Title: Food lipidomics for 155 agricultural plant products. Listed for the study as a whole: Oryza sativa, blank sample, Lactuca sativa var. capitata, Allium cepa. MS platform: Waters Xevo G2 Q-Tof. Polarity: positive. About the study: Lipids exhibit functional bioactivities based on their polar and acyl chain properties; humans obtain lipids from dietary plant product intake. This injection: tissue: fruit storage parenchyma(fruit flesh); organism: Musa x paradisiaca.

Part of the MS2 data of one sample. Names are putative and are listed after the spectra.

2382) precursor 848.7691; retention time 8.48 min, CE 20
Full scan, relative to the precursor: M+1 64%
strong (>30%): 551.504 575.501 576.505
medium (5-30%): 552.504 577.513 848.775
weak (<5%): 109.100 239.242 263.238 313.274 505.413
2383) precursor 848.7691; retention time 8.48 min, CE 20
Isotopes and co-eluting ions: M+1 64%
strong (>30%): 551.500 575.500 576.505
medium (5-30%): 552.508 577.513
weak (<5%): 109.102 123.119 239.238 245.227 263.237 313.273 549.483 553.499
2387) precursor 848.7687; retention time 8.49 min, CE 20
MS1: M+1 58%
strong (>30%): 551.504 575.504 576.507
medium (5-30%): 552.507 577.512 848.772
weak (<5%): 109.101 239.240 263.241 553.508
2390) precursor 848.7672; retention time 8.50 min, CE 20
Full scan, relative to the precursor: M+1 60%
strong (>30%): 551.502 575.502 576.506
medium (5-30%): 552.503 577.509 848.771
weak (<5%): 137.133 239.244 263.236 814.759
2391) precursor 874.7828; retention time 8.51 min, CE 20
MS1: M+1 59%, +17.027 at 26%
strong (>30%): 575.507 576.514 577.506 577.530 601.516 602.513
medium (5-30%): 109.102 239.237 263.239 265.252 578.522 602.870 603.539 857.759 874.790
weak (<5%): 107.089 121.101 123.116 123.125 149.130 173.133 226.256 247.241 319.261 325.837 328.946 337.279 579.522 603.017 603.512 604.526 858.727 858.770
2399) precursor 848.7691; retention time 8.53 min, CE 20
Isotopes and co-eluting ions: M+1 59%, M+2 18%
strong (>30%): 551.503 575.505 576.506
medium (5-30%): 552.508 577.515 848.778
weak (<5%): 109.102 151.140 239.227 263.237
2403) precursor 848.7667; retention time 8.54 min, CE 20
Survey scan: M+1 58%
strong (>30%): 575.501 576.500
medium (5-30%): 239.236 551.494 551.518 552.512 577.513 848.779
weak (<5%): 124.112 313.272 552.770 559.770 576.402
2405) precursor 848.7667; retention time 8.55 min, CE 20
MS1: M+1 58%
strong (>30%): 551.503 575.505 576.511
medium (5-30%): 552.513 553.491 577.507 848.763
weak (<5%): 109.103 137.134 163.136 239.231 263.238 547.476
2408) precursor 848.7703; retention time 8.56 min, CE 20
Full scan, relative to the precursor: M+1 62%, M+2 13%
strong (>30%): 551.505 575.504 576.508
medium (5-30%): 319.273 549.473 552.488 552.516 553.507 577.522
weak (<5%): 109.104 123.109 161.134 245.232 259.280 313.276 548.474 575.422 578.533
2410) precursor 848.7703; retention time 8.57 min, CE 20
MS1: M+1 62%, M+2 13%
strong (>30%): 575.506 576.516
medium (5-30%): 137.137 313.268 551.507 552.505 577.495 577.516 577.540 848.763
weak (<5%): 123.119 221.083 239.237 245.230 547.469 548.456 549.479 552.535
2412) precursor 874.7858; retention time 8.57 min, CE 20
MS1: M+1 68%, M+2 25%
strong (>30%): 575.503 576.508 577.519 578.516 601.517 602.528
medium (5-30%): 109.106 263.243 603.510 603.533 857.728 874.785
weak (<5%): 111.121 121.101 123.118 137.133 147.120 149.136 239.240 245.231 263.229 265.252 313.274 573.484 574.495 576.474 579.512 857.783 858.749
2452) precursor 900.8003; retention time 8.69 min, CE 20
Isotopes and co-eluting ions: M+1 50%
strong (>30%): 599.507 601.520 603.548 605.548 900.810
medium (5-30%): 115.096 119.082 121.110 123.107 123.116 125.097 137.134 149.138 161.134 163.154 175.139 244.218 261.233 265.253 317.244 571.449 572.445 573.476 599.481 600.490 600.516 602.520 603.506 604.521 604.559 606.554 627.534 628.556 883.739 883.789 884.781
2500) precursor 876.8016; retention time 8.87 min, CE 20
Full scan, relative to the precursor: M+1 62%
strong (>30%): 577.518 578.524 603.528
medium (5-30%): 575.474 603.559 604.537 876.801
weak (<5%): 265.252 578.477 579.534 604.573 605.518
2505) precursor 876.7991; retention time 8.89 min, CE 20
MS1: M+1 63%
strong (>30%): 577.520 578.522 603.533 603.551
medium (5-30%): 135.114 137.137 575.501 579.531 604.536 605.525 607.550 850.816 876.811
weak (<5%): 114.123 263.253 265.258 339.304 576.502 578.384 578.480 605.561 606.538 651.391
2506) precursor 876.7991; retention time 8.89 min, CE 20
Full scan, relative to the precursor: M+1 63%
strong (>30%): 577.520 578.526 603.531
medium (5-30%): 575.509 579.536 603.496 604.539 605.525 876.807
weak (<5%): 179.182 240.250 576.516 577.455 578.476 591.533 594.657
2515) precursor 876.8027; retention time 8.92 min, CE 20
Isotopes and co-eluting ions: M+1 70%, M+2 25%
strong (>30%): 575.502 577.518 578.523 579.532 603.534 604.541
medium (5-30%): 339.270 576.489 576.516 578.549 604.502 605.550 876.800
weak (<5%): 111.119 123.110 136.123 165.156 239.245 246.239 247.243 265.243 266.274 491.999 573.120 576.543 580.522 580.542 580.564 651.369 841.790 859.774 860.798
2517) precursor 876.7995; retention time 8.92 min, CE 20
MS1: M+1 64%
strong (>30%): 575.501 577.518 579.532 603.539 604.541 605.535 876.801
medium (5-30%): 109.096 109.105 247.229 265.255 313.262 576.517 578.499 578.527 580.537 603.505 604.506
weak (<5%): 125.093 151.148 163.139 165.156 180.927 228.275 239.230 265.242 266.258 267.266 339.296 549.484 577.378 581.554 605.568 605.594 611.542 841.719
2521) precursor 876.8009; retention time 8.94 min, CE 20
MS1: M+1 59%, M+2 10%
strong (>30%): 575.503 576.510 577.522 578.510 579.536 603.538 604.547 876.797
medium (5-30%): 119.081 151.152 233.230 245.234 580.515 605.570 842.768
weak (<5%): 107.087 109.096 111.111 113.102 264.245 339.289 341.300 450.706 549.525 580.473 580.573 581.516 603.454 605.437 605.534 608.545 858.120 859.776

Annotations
2382 (848.7691): Lipid: TG 50:2 (C53H98O6, [M+NH4]+).
Peak formulas, by exact mass: 263.238 = C18H31O+ | 551.504 = C35H67O4+ | 575.501 = C37H67O4+ | 848.775 = C53H102NO6+ precursor
2383 (848.7691): Level 3: TG 50:2 | C53H98O6 | [M+NH4]+.
2387 (848.7687): triacylglycerol; TG 50:2; C53H98O6; [M+NH4]+.
Peak formulas, by exact mass: 551.504 = C35H67O4+ | 575.504 = C37H67O4+ | 848.772 = C53H102NO6+ precursor
2390 (848.7672): triacylglycerol; TG 50:2; C53H98O6; [M+NH4]+. Only the total of carbons and double bonds is known.
Peak formulas, by exact mass: 551.502 = C35H67O4+ | 575.502 = C37H67O4+ | 848.771 = C53H102NO6+ precursor
2391 (874.7828): Ion formula C55H104NO6+; adduct and structure open. Likely class: Glycerolipids.
Peak formulas, by exact mass: 109.102 = C8H13+ | 239.237 = C16H31O+ | 265.252 = C18H33O+ | 576.514 = C37H68O4+• | 577.506 = C36H67NO4+• | 601.516 = C39H69O4+ | 602.513 = C38H68NO4+ | 857.759 = C55H101O6+ | 874.790 = C55H104NO6+ precursor
2399 (848.7691): [M+NH4]+ of TG 50:2, C53H98O6 (rule-based lipid annotation).
Peak formulas, by exact mass: 551.503 = C35H67O4+ | 575.505 = C37H67O4+ | 848.778 = C53H102NO6+ precursor
2403 (848.7667): Ion formula C53H102NO6+; adduct and structure open. Likely class: Glycerolipids.
Peak formulas, by exact mass: 239.236 = C16H31O+ | 575.501 = C37H67O4+ | 576.500 = C36H66NO4+ | 848.779 = C53H102NO6+ precursor
2405 (848.7667): Level 3: TG 50:2 | C53H98O6 | [M+NH4]+.
Peak formulas, by exact mass: 551.503 = C35H67O4+ | 575.505 = C37H67O4+ | 576.511 = C37H68O4+• | 848.763 = C53H102NO6+ precursor
2408 (848.7703): Lipid: TG 50:2 (C53H98O6, [M+NH4]+). Sum composition; the individual chains are not resolved.
Peak formulas, by exact mass: 551.505 = C35H67O4+ | 575.504 = C37H67O4+ | 577.522 = C37H69O4+
2410 (848.7703): Lipid: TG 50:2 (C53H98O6, [M+NH4]+).
Peak formulas, by exact mass: 575.506 = C37H67O4+ | 848.763 = C53H102NO6+ precursor
2412 (874.7858): Ion formula C55H104NO6+; adduct and structure open. Likely class: Glycerolipids.
Peak formulas, by exact mass: 265.252 = C18H33O+ | 575.503 = C37H67O4+ | 577.519 = C37H69O4+ | 578.516 = C36H68NO4+ | 601.517 = C39H69O4+ | 602.528 = C39H70O4+• | 874.785 = C55H104NO6+ precursor
2452 (900.8003): Lipid: TG 54:4 (C57H102O6, [M+NH4]+).
Peak formulas, by exact mass: 123.116 = C9H15+ | 125.097 = C8H13O+ | 244.218 = C18H28+• | 265.253 = C18H33O+ | 601.520 = C39H69O4+ | 605.548 = C39H73O4+ | 627.534 = C41H71O4+ | 884.781 = C57H104O6+• | 900.810 = C57H106NO6+ precursor
2500 (876.8016): Likely formula C55H102O6 ([M+NH4]+, ion C55H106NO6+). Likely class: Glycerolipids.
Peak formulas, by exact mass: 577.518 = C37H69O4+ | 876.801 = C55H106NO6+ precursor
2505 (876.7991): [M+NH4]+ of TG 52:2, C55H102O6 (rule-based lipid annotation).
Peak formulas, by exact mass: 575.501 = C37H67O4+ | 577.520 = C37H69O4+ | 603.533 = C39H71O4+ | 876.811 = C55H106NO6+ precursor
2506 (876.7991): Lipid: TG 52:2 (C55H102O6, [M+NH4]+). Sum composition; the individual chains are not resolved.
Peak formulas, by exact mass: 577.520 = C37H69O4+ | 579.536 = C37H71O4+ | 876.807 = C55H106NO6+ precursor
2515 (876.8027): [M+NH4]+ of TG 52:2, C55H102O6 (rule-based lipid annotation). Only the total of carbons and double bonds is known.
Peak formulas, by exact mass: 339.270 = C24H35O+ | 575.502 = C37H67O4+ | 577.518 = C37H69O4+ | 578.549 = C37H72NO3+ | 603.534 = C39H71O4+ | 604.541 = C39H72O4+• | 605.550 = C39H73O4+ | 876.800 = C55H106NO6+ precursor
2517 (876.7995): Ion formula C55H106NO6+; adduct and structure open. Likely class: Glycerolipids.
Peak formulas, by exact mass: 247.229 = C17H29N+• | 575.501 = C37H67O4+ | 576.517 = C33H70NO6+ | 577.518 = C37H69O4+ | 604.541 = C39H72O4+• | 605.535 = C38H71NO4+• | 876.801 = C55H106NO6+ precursor
2521 (876.8009): triacylglycerol; TG 52:2; C55H102O6; [M+NH4]+.
Peak formulas, by exact mass: 575.503 = C37H67O4+ | 576.510 = C37H68O4+• | 577.522 = C37H69O4+ | 579.536 = C37H71O4+ | 581.516 = C36H69O5+ | 603.538 = C39H71O4+ | 876.797 = C55H106NO6+ precursor
